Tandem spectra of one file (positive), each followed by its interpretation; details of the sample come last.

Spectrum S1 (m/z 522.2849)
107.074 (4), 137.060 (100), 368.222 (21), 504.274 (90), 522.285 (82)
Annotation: Peaks explained: 504.274 C31H38NO5+, 368.222 C23H30NO3+. Ion formula probably C31H40NO6+. Confidence 0.86. Retention 3.9 min.

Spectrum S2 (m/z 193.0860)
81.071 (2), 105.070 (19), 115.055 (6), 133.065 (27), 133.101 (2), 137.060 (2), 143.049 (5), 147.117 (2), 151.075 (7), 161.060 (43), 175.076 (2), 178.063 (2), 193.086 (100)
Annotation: The ion is C11H13O3+. Confidence 1.00. Retention 3.9 min.

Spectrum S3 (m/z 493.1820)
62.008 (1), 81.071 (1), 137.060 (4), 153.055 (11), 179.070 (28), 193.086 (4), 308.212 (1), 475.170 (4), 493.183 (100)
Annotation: No annotation. Retention 3.9 min.

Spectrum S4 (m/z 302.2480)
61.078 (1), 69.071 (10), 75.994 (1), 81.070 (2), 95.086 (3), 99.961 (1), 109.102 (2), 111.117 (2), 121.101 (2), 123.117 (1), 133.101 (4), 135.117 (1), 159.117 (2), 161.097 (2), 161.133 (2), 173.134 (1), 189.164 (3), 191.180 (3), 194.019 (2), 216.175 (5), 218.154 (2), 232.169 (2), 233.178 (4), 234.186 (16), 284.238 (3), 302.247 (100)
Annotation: The ion is C20H32NO+. Confidence 0.99. Retention 3.9 min.

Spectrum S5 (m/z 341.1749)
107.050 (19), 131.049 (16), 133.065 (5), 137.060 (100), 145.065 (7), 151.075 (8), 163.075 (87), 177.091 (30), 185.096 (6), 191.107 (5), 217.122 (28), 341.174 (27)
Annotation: Fragment formulas: 177.091 C11H13O2+, 163.075 C10H11O2+. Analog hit: Secoisolariciresinol | COc1cc(CC(CO)C(CO)Cc2ccc(O)c(OC)c2)ccc1O | [M+H-2H2O]+ | delta +14.0157 | +CH2. That gives C21H25O4+. Most simply one more CH2 (methylated form or homolog), position undetermined. Treat the relationship as a lead only. Retention 3.9 min.

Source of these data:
Species named by the depositors: Homo sapiens
Instrument: Q Exactive
Sample metadata: material: food: ginger; extract: methanol-water (1:1); method: C18 reverse phase, ESI positive, Q Exactive
Dataset: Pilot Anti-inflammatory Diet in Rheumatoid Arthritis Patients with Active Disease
